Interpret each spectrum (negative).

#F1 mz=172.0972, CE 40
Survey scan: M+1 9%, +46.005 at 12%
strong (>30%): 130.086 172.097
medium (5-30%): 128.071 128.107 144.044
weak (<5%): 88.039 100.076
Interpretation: C8H14NO3-; most likely C8H15NO3 as [M-H]-. No structure assigned. Likely class: Carboxylic acids and derivatives. Retention time: 3.7 min.
Peaks: 88.039: C3H6NO2- (loss of C5H8O); 128.071: C6H10NO2- (loss of C2H4O); 128.107: C7H14NO- (loss of CO2); 130.086: C6H12NO2- (loss of C2H2O); 172.097: precursor
Possible structures for C8H15NO3 [M-H]- (probability): 18% N-acetyl-l-leucine, CC(=O)NC(CC(C)C)C(=O)O; 7% N-Acetyl-allo-isoleucine, CCC(C)C(NC(C)=O)C(=O)O; 4% N-acetyl-d-norleucine, CCCCC(NC(C)=O)C(=O)O; 71% none of these

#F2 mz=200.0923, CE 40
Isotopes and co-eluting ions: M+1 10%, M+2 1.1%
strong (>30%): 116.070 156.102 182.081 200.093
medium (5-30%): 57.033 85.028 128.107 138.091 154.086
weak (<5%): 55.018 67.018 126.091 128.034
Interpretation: The ion is C9H14NO4-. Retention time: 3.7 min.
Peaks: 57.033: C3H5O-; 67.018: C4H3O-; 85.028: C4H5O2-; 116.070: C5H10NO2- (loss of C4H4O2); 126.091: C7H12NO- (loss of C2H2O3); 128.034: C5H6NO3- (loss of C4H8O); 128.107: C7H14NO- (loss of C2O3); 138.091: C8H12NO- (loss of CH2O3); 154.086: C8H12NO2- (loss of CH2O2); 156.102: C8H14NO2- (loss of CO2); 182.081: C9H12NO3- (loss of H2O); 200.093: precursor

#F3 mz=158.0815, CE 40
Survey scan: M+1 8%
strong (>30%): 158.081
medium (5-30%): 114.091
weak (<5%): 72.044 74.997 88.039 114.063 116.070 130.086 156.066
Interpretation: The ion is C7H12NO3-. Retention time: 3.7 min.
Peaks: 72.044: C3H6NO- (loss of C4H6O2); 114.091: C6H12NO- (loss of CO2); 116.070: C5H10NO2- (loss of C2H2O); 130.086: C6H12NO2- (loss of CO); 158.081: precursor

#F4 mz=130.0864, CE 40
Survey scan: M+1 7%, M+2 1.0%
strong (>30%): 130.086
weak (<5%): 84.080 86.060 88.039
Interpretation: The ion is C6H12NO2-. Likely class: Carboxylic acids and derivatives. Retention time: 3.7 min.
Peaks: 84.080: C5H10N- (loss of CH2O2); 86.060: C4H8NO- (loss of C2H4O); 88.039: C3H6NO2- (loss of C3H6); 130.086: precursor

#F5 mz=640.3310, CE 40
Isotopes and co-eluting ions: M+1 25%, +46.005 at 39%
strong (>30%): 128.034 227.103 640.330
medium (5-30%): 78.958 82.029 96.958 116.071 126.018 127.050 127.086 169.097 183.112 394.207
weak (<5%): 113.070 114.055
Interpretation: C28H46N7O10-; most likely C28H47N7O10 as [M-H]-. No structure assigned. Likely class: Carboxylic acids and derivatives. Retention time: 3.7 min.
Peaks: 82.029: C4H4NO-; 113.070: C5H9N2O-; 114.055: C5H8NO2-; 116.071: C5H10NO2-; 126.018: C5H4NO3-; 127.050: C5H7N2O2-; 127.086: C6H11N2O-; 128.034: C5H6NO3-; 169.097: C8H13N2O2-; 183.112: C9H15N2O2-; 640.330: precursor

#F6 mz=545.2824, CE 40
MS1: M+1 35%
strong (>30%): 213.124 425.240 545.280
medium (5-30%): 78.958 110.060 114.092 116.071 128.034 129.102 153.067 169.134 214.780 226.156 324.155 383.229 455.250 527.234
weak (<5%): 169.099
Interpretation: C24H41N4O10-; most likely C24H42N4O10 as [M-H]-. No structure assigned. Retention time: 3.7 min.
Peaks: 110.060: C6H8NO-; 114.092: C6H12NO-; 116.071: C5H10NO2-; 128.034: C5H6NO3-; 129.102: C6H13N2O-; 169.134: C9H17N2O-; 213.124: C10H17N2O3-; 324.155: C15H22N3O5-; 425.240: C20H33N4O6-; 455.250: C21H35N4O7- (loss of C3H6O3); 545.280: precursor

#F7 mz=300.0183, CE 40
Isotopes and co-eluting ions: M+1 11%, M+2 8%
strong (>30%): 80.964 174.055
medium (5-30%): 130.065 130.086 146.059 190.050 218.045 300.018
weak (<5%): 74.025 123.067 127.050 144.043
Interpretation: C11H10NO7S-; most likely C11H11NO7S as [M-H]-. No structure assigned. Retention time: 3.7 min.
Peaks: 80.964: HO3S-; 130.065: C9H8N-; 144.043: C9H6NO-; 146.059: C9H8NO-; 174.055: C10H8NO2-; 190.050: C10H8NO3-; 218.045: C11H8NO4- (loss of H2O3S); 300.018: precursor

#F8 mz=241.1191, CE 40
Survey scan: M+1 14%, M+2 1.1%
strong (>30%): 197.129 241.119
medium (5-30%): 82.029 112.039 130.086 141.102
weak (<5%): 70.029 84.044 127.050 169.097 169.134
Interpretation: The ion is C11H17N2O4-. Possibly formed in the source. Retention time: 3.7 min.
Peaks: 82.029: C4H4NO-; 112.039: C5H6NO2-; 127.050: C5H7N2O2-; 130.086: C6H12NO2-; 141.102: C7H13N2O-; 197.129: C10H17N2O2- (loss of CO2); 241.119: precursor

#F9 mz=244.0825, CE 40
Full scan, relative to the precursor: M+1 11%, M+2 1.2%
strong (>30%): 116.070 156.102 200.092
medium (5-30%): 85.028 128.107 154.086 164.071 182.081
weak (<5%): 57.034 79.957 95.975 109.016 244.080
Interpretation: The ion is C10H14NO6-. Likely class: Carboxylic acids and derivatives. Retention time: 3.7 min.
Peaks: 57.034: C3H5O-; 85.028: C4H5O2-; 116.070: C5H10NO2-; 128.107: C7H14NO-; 154.086: C8H12NO2- (loss of C2H2O4); 156.102: C8H14NO2- (loss of C2O4); 164.071: C9H10NO2- (loss of CH4O4); 182.081: C9H12NO3- (loss of CH2O3); 200.092: C9H14NO4- (loss of CO2); 244.080: precursor

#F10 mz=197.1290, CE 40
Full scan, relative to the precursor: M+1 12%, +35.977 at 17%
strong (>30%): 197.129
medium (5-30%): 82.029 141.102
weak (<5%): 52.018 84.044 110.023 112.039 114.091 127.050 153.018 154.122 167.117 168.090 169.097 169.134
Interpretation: The ion is C10H17N2O2-. Likely class: Carboxylic acids and derivatives. Possibly formed in the source. Retention time: 3.7 min.
Peaks: 82.029: C4H4NO-; 84.044: C4H6NO-; 112.039: C5H6NO2- (loss of C5H11N); 114.091: C6H12NO- (loss of C4H5NO); 127.050: C5H7N2O2- (loss of C5H10); 141.102: C7H13N2O- (loss of C3H4O); 154.122: C9H16NO- (loss of HNCO); 169.097: C8H13N2O2- (loss of C2H4); 169.134: C9H17N2O- (loss of CO); 197.129: precursor

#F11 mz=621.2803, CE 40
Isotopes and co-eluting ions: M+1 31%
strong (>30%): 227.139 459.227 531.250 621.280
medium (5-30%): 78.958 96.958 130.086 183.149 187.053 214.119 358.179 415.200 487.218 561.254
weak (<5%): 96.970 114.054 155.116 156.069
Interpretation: Unknown. Retention time: 3.7 min.

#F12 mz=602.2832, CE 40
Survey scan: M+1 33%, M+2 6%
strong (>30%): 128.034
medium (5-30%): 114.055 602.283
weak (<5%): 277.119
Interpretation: C29H40N5O9-; most likely C29H41N5O9 as [M-H]-. No structure assigned. Retention time: 3.7 min.
Peaks: 114.055: C5H8NO2-; 128.034: C5H6NO3-; 602.283: precursor
Possible structures for C29H41N5O9 [M-H]- (probability): 30% beta-casochemotide-1, CC(C)C(NC(=O)C1CCCN1C(=O)C(N)Cc1ccc(O)cc1)C(=O)NC(CCC(=O)O)C(=O)N1CCCC1C(=O)O; 70% none of these

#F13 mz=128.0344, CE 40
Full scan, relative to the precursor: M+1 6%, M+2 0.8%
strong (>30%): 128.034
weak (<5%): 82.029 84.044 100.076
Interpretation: The ion is C5H6NO3-. Possibly formed in the source. Retention time: 3.7 min.
Peaks: 82.029: C4H4NO- (loss of CH2O2); 84.044: C4H6NO- (loss of CO2); 128.034: precursor

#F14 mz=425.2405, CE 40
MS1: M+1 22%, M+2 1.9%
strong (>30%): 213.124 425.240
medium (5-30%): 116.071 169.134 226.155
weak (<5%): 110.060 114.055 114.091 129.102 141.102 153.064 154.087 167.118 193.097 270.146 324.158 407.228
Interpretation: C20H33N4O6-; most likely C20H34N4O6 as [M-H]-. No structure assigned. Likely class: Polypeptides. Retention time: 3.7 min.
Peaks: 110.060: C6H8NO-; 114.091: C6H12NO-; 116.071: C5H10NO2-; 129.102: C6H13N2O-; 141.102: C7H13N2O-; 153.064: C7H9N2O2-; 154.087: C8H12NO2-; 167.118: C9H15N2O-; 169.134: C9H17N2O-; 213.124: C10H17N2O3-; 226.155: C11H20N3O2-; 270.146: C17H20NO2-; 407.228: C20H31N4O5- (loss of H2O); 425.240: precursor

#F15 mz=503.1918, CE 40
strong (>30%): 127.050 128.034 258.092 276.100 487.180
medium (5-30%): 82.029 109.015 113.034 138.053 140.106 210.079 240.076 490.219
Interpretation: Not annotated. Retention time: 3.7 min.

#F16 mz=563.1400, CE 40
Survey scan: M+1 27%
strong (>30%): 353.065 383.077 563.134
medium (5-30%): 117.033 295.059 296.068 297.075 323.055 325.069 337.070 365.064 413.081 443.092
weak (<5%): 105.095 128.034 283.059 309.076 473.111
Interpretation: O=c1cc(-c2ccc(O)cc2)oc2c(C3OC(CO)C(O)C(O)C3O)c(O)c(C3OC(CO)C(O)C3O)c(O)c12 or a close isomer (C26H28O14, [M-H]-). Retention time: 3.7 min.
Peaks: 117.033: C8H5O-; 283.059: C16H11O5-; 295.059: C17H11O5-; 297.075: C17H13O5-; 309.076: C18H13O5-; 323.055: C18H11O6-; 325.069: C18H13O6-; 337.070: C19H13O6-; 353.065: C19H13O7-; 365.064: C20H13O7-; 383.077: C20H15O8-; 413.081: C21H17O9-; 443.092: C22H19O10-; 563.134: precursor
Possible structures for C26H28O14 [M-H]- (probability): 14% Schaftoside, O=c1cc(-c2ccc(O)cc2)oc2c(C3OCC(O)C(O)C3O)c(O)c(C3OC(CO)C(O)C(O)C3O)c(O)c12; 11% Isoschaftoside, O=c1cc(-c2ccc(O)cc2)oc2c(C3OC(CO)C(O)C(O)C3O)c(O)c(C3OCC(O)C(O)C3O)c(O)c12; 5% Apigenin 6-C-glucoside 8-C-arabinoside, O=c1cc(-c2ccc(O)cc2)oc2c(C3OC(CO)C(O)C3O)c(O)c(C3OC(CO)C(O)C(O)C3O)c(O)c12; 3% O=c1cc(-c2ccc(O)cc2)oc2c(C3OC(CO)C(O)C(O)C3O)c(O)c(C3OC(CO)C(O)C3O)c(O)c12; 67% none of these

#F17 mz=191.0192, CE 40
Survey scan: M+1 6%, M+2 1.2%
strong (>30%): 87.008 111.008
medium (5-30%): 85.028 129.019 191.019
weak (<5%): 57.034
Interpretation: [M-H]- of Citric acid (C6H8O7); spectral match. O=C(O)CC(O)(CC(=O)O)C(=O)O. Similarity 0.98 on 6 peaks. Retention time: 3.7 min.
Peaks: 57.034: C3H5O-; 85.028: C4H5O2-; 87.008: C3H3O3-; 111.008: C5H3O3- (loss of CH4O4); 129.019: C5H5O4- (loss of CH2O3); 191.019: precursor

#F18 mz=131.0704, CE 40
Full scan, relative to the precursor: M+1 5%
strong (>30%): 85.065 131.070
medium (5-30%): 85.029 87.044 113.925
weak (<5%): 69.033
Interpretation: The ion is C6H11O3-. Likely class: Fatty Acyls. Retention time: 3.7 min.
Peaks: 69.033: C4H5O- (loss of C2H6O2); 85.029: C4H5O2- (loss of C2H6O); 85.065: C5H9O- (loss of CH2O2); 87.044: C4H7O2- (loss of C2H4O); 131.070: precursor

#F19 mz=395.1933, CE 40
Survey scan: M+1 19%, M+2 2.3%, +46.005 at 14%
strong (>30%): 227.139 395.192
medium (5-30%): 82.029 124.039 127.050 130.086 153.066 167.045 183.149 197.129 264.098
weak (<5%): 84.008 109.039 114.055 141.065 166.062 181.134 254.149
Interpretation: The ion is C18H27N4O6-. Likely class: Polypeptides. Retention time: 3.7 min.
Peaks: 82.029: C4H4NO-; 114.055: C5H8NO2-; 124.039: C6H6NO2-; 127.050: C5H7N2O2-; 130.086: C6H12NO2-; 141.065: C6H9N2O2-; 153.066: C7H9N2O2-; 166.062: C7H8N3O2-; 167.045: C7H7N2O3-; 183.149: C10H19N2O-; 197.129: C10H17N2O2-; 227.139: C11H19N2O3-; 254.149: C12H20N3O3-; 264.098: C12H14N3O4-; 395.192: precursor

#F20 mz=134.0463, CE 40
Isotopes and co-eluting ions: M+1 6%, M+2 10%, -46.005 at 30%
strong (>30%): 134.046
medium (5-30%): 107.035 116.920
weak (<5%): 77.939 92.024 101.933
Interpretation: The ion is C4H8NO4-. Possibly formed in the source. Retention time: 3.7 min.
Peaks: 107.035: C3H7O4- (loss of HCN); 134.046: precursor
